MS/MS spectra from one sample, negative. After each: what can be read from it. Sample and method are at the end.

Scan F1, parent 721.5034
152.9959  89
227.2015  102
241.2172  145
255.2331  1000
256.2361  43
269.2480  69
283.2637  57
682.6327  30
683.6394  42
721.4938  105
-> phosphatidylglycerol (or its isomer BMP); PG 16:0_16:0; C38H75O10P; [M-H]-. The spectrum gives chain length, not branching or attachment site. It comes off at 6.6 min. CE 30.
Peak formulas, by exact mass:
  152.9959 C3H6O5P-
  227.2015 C14H27O2-
  241.2172 C15H29O2-
  255.2331 C16H31O2-
  269.2480 C17H33O2-
  283.2637 C18H35O2-

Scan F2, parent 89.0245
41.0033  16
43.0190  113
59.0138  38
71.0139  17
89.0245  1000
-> The ion is C3H5O3-. Possibly formed in the source. (p = 1.00). It comes off at 6.6 min. CE 30.
Peak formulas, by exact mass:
  41.0033 C2HO- (loss of CH4O2)
  43.0190 C2H3O- (loss of CH2O2)
  59.0138 C2H3O2- (loss of CH2O)
  71.0139 C3H3O2- (loss of H2O)
  89.0245 C3H5O3- (precursor)

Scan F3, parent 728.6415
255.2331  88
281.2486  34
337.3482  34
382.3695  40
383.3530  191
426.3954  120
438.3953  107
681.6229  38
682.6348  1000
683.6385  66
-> The ion is C43H86NO7-. (p = 0.98). It comes off at 6.6 min. CE 30.
Peak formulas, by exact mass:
  255.2331 C16H31O2-
  382.3695 C24H48NO2-
  383.3530 C24H47O3-
  426.3954 C26H52NO3-
  438.3953 C27H52NO3-
  682.6348 C42H84NO5- (loss of CH2O2)

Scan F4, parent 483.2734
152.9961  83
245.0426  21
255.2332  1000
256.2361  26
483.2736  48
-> [M-H]- of LPG 16:0, C22H45O9P (rule-based lipid annotation). Branching and the place of the chain on the backbone are not determined. It comes off at 6.5 min. CE 30.
Peak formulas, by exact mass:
  152.9961 C3H6O5P-
  255.2332 C16H31O2-
  483.2736 C22H44O9P- (precursor)

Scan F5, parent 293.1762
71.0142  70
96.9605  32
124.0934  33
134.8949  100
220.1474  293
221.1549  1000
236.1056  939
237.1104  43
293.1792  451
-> Ion C17H25O4-, likely [M-H]- of C17H26O4; structure open. (p = 0.98). It comes off at 6.6 min. CE 30.
Structure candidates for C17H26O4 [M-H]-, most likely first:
  0.32 CC(C)(C)C1=CC(O)(CCC(=O)O)C=C(C(C)(C)C)C1=O
  0.04 CCOC(=O)C1=CC(O)(C(C)(C)C)C(=O)C(C(C)(C)C)=C1
  0.04 (3,5-ditert-butyl-4-hydroxyphenyl) 3-hydroxypropanoate, CC(C)(C)c1cc(OC(=O)CCO)cc(C(C)(C)C)c1O
  0.60 not listed
Peak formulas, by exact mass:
  71.0142 C3H3O2-
  220.1474 C14H20O2-•
  221.1549 C14H21O2- (loss of C3H4O2)
  236.1056 C13H16O4-•
  293.1792 C17H25O4- (precursor)

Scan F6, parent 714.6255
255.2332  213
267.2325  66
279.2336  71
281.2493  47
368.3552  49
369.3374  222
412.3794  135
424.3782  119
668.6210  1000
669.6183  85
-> The ion is C42H84NO7-. (p = 1.00). It comes off at 6.6 min. CE 30.
Peak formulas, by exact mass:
  255.2332 C16H31O2-
  267.2325 C17H31O2-
  279.2336 C18H31O2-
  281.2493 C18H33O2-
  369.3374 C23H45O3-
  412.3794 C25H50NO3-
  668.6210 C41H82NO5- (loss of CH2O2)

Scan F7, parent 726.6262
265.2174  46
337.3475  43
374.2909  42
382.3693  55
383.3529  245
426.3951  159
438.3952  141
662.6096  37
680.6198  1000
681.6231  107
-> The ion is C43H84NO7-. (p = 1.00). It comes off at 6.5 min. CE 30.
Peak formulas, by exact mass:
  265.2174 C17H29O2-
  337.3475 C23H45O-
  374.2909 C20H40NO5-
  382.3693 C24H48NO2-
  383.3529 C24H47O3-
  426.3951 C26H52NO3-
  438.3952 C27H52NO3-
  680.6198 C42H82NO5- (loss of CH2O2)

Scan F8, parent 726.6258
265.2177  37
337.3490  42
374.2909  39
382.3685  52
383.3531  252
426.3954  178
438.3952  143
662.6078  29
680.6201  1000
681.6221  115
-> The ion is C43H84NO7-. (p = 1.00). It comes off at 6.6 min. CE 30.
Peak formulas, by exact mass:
  382.3685 C24H48NO2-
  383.3531 C24H47O3-
  426.3954 C26H52NO3-
  438.3952 C27H52NO3-
  680.6201 C42H82NO5- (loss of CH2O2)

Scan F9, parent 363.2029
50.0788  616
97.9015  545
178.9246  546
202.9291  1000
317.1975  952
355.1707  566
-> No annotation. It comes off at 6.6 min. CE 30.

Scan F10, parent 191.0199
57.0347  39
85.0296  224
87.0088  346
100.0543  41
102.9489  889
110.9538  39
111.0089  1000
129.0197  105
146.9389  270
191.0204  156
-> [M-H]-, C6H8O7, O=C(O)CC(O)(CC(=O)O)C(=O)O, Citric acid [level 2] No standard was run, so an isomer is possible. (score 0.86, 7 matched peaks). It comes off at 6.5 min. CE 30.
Peak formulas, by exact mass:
  57.0347 C3H5O-
  85.0296 C4H5O2-
  87.0088 C3H3O3-
  111.0089 C5H3O3- (loss of CH4O4)
  129.0197 C5H5O4- (loss of CH2O3)
  191.0204 C6H7O7- (precursor)

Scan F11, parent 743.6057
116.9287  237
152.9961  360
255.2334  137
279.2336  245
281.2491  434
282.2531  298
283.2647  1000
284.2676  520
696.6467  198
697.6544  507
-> No confident match or formula. It comes off at 6.6 min. CE 30.

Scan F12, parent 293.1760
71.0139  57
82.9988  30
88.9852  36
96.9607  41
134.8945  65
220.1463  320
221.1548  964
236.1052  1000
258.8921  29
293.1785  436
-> The ion is C17H25O4-. (p = 1.00). It comes off at 6.5 min. CE 30.
Peak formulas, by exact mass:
  71.0139 C3H3O2-
  220.1463 C14H20O2-•
  221.1548 C14H21O2- (loss of C3H4O2)
  236.1052 C13H16O4-•
  293.1785 C17H25O4- (precursor)

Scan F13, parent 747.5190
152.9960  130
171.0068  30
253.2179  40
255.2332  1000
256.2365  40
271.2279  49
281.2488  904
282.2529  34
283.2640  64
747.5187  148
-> Fragments are those of a phosphatidylglycerol (or its isomer BMP). Mass fits PG 16:0_18:1, C40H77O10P, as [M-H]-. It comes off at 6.5 min. CE 30.
Peak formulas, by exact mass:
  152.9960 C3H6O5P-
  255.2332 C16H31O2-
  271.2279 C16H31O3-
  281.2488 C18H33O2-
  283.2640 C18H35O2-
  747.5187 C40H76O10P- (precursor)

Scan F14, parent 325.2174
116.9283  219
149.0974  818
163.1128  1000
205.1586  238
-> Ion C22H29O2-, likely [M-H]- of C22H30O2; structure open. (p = 0.98). It comes off at 6.5 min. CE 30.
Structure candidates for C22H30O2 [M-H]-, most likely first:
  0.15 Cc1cc(Cc2cc(C)cc(C(C)(C)C)c2O)c(O)c(C(C)C)c1
  0.06 2,4-ditert-butyl-6-[(2-hydroxy-5-methylphenyl)methyl]phenol, Cc1ccc(O)c(Cc2cc(C(C)(C)C)cc(C(C)(C)C)c2O)c1
  0.03 2,6-ditert-butyl-4-[(2-hydroxy-5-methylphenyl)methyl]phenol, Cc1ccc(O)c(Cc2cc(C(C)(C)C)c(O)c(C(C)(C)C)c2)c1
  0.76 not listed
Peak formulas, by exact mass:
  149.0974 C10H13O-
  163.1128 C11H15O-

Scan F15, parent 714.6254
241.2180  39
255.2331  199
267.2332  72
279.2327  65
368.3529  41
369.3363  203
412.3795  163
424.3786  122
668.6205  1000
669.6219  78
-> The ion is C42H84NO7-. (p = 1.00). It comes off at 6.5 min. CE 30.
Peak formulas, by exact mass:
  255.2331 C16H31O2-
  267.2332 C17H31O2-
  279.2327 C18H31O2-
  368.3529 C23H46NO2-
  412.3795 C25H50NO3-
  424.3786 C26H50NO3-
  668.6205 C41H82NO5- (loss of CH2O2)

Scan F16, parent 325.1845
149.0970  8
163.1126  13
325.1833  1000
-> The ion is C18H29O3S-. (p = 1.00). It comes off at 6.6 min. CE 30.
Peak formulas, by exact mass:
  149.0970 C10H13O-
  163.1126 C11H15O-
  325.1833 C18H29O3S- (precursor)

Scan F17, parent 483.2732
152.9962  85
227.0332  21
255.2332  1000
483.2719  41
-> [M-H]- of LPG 16:0, C22H45O9P (rule-based lipid annotation). Branching and the place of the chain on the backbone are not determined. It comes off at 6.6 min. CE 30.
Peak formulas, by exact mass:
  152.9962 C3H6O5P-
  255.2332 C16H31O2-
  483.2719 C22H44O9P- (precursor)

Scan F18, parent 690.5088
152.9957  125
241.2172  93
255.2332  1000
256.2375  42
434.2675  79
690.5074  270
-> The ion is C37H73NO8P-. (p = 1.00). It comes off at 6.6 min. CE 30.
Peak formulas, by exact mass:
  152.9957 C3H6O5P-
  241.2172 C15H29O2-
  255.2332 C16H31O2-
  434.2675 C21H41NO6P-
  690.5074 C37H73NO8P- (precursor)

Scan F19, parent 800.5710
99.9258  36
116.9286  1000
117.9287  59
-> No confident match or formula. It comes off at 6.6 min. CE 30.

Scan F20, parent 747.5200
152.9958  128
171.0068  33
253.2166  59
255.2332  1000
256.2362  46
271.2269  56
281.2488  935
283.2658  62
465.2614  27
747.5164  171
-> Lipid: PG 16:0_18:1 (C40H77O10P, [M-H]-). It comes off at 6.6 min. CE 30.
Peak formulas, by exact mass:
  152.9958 C3H6O5P-
  253.2166 C16H29O2-
  255.2332 C16H31O2-
  281.2488 C18H33O2-
  747.5164 C40H76O10P- (precursor)

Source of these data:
Species: Lacticaseibacillus casei
Acquired on: Thermo Orbitrap Exploris 120
Study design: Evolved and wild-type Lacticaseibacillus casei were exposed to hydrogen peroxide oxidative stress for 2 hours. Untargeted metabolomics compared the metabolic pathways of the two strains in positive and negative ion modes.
Medium: MRS
Time: 2 hours
Material: bacterial cells
Method: negative ion mode, reversed phase
Treatment: hydrogen peroxide oxidative stress
Genotype: evolved strain
Dose: 1.5 mM
Data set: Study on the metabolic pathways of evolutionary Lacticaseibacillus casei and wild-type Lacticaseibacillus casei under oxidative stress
